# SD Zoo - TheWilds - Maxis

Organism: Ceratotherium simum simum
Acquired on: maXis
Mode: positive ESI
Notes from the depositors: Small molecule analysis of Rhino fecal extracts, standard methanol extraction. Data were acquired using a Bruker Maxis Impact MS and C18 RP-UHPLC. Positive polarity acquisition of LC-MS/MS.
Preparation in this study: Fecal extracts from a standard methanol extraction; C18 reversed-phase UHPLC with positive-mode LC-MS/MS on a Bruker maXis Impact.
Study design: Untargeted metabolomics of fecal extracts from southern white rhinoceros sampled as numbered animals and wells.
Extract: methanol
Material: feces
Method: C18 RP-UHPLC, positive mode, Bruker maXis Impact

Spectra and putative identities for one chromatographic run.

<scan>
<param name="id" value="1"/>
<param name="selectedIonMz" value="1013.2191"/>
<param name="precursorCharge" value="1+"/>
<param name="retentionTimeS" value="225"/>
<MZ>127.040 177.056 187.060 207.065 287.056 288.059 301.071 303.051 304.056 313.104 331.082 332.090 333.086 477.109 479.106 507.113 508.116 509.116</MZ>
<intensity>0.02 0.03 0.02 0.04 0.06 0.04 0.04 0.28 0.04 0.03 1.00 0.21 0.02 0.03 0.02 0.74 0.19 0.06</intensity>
<ion>"" "" "" "C11H11O4+" "C15H11O6+" "" "C16H13O6+" "C15H11O7+" "" "" "C17H15O7+" "C17H16O7+•" "" "" "" "C30H19O8+" "" ""</ion>
</scan>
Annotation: The ion is C46H45O26+. Estimated probability 0.96.

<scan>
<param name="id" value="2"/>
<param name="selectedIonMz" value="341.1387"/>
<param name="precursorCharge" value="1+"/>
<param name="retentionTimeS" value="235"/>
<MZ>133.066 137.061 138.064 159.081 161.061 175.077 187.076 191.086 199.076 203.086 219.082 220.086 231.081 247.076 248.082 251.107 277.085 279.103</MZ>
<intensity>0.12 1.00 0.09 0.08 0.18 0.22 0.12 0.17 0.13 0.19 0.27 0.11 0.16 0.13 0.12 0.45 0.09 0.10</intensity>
<ion>"C9H9O+" "C8H9O2+" "" "C11H11O+" "C10H9O2+" "C11H11O2+" "C12H11O2+" "C15H11+" "C13H11O2+" "C16H11+" "C16H11O+" "" "C17H11O+" "C17H11O2+ (loss of C3H10O3)" "" "C17H15O2+ (loss of C3H6O3)" "" "C18H15O3+ (loss of C2H6O2)"</ion>
</scan>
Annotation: The ion is C20H21O5+. Estimated probability 1.00.
Possible structures for C20H22O6 [M+H-H2O]+ (probability): Dehydrodiconiferyl alcohol, COc1cc(C2Oc3c(OC)cc(C=CCO)cc3C2CO)ccc1O 0.09; COc1cc(C2Oc3cc(C=CCO)cc(OC)c3C2CO)ccc1O 0.03; none of these 0.88

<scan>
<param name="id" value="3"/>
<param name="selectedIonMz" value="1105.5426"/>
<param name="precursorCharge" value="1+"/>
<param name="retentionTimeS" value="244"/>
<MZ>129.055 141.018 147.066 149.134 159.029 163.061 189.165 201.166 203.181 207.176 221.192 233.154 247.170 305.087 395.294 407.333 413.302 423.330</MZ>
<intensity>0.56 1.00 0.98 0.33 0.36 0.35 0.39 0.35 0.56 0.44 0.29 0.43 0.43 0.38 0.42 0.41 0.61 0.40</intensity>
<ion>"C6H9O3+" "C6H5O4+" "C6H11O4+" "C11H17+" "C6H7O5+" "C6H11O5+" "C14H21+" "C15H21+" "C15H23+" "C14H23O+" "C15H25O+" "C15H21O2+" "C16H23O2+" "C12H17O9+" "" "C29H43O+" "" "C29H43O2+"</ion>
</scan>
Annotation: The ion is C53H85O24+. Estimated probability 0.94.

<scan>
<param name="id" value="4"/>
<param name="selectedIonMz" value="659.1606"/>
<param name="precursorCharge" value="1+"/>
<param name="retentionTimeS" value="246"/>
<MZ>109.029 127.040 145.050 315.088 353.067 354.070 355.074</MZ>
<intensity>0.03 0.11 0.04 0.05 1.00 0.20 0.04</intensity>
<ion>"C6H5O2+" "C6H7O3+" "C6H9O4+" "" "C19H13O7+" "" ""</ion>
</scan>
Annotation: Rutarensin, C31H30O16, [M+H]+, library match (level 2). SMILES COc1cc2cc(Oc3ccc4ccc(=O)oc4c3)c(=O)oc2cc1OC1OC(COC(=O)CC(C)(O)CC(=O)O)C(O)C(O)C1O No standard was run, so an isomer is possible.

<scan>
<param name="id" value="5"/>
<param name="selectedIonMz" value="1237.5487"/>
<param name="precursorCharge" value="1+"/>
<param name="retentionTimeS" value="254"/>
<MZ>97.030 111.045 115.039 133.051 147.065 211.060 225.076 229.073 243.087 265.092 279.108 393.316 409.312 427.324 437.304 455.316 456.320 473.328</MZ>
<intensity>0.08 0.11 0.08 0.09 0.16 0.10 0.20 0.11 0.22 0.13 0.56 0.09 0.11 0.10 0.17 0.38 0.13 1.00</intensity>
<ion>"C5H5O2+" "C6H7O2+" "C5H7O3+" "C5H9O4+" "C6H11O4+" "C10H11O5+" "C11H13O5+" "C10H13O6+" "C11H15O6+" "C10H17O8+" "C11H19O8+" "C28H41O+" "C28H41O2+" "C28H43O3+" "" "C29H43O4+" "" "C29H45O5+"</ion>
</scan>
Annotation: The ion is C57H89O29+. Estimated probability 0.91.

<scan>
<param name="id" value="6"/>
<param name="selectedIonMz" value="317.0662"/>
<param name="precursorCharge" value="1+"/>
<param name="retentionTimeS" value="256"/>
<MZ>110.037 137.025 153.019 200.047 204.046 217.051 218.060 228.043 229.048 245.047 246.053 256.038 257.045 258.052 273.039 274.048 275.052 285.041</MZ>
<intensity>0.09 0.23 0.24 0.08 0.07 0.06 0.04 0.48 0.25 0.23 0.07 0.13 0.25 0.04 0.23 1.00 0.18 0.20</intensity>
<ion>"" "C7H5O3+" "C7H5O4+" "" "" "C12H9O4+" "" "C13H8O4+•" "" "C13H9O5+ (loss of C3H4O2)" "" "C14H8O5+•" "C14H9O5+ (loss of C2H4O2)" "" "C14H9O6+ (loss of C2H4O)" "C14H10O6+•" "" "C15H9O6+ (loss of CH4O)"</ion>
</scan>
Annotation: Tentative: Isorhamnetin (C16H12O7, [M+H]+), c1c(-c2oc3cc(O)cc(O)c3c(=O)c2O)ccc(O)c1OC, or a close isomer.

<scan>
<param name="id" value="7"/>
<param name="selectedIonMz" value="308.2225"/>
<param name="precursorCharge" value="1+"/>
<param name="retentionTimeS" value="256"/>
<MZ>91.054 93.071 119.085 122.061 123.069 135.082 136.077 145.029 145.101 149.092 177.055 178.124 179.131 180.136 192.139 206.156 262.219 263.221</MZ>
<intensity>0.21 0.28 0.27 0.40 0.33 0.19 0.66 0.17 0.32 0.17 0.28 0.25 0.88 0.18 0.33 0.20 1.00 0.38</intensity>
<ion>"C7H7+" "C7H9+" "" "C7H8NO+" "C7H9NO+•" "" "C8H10NO+" "C9H5O2+" "" "" "" "C11H16NO+" "C11H17NO+•" "" "C12H18NO+" "C13H20NO+" "C17H28NO+ (loss of CH2O2)" ""</ion>
</scan>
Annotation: The ion is C18H30NO3+. Estimated probability 0.98.

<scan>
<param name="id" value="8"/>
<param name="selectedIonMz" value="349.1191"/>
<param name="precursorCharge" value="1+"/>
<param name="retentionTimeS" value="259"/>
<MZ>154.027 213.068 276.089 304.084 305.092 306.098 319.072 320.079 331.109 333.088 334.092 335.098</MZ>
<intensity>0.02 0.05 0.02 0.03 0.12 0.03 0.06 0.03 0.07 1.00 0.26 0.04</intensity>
<ion>"" "C12H9N2O2+" "" "" "" "" "C18H11N2O4+ (loss of C2H6)" "" "C20H15N2O3+ (loss of H2O)" "C19H13N2O4+ (loss of CH4)" "" ""</ion>
</scan>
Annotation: Likely formula C20H16N2O4 ([M+H]+, ion C20H17N2O4+). Estimated probability 0.97.
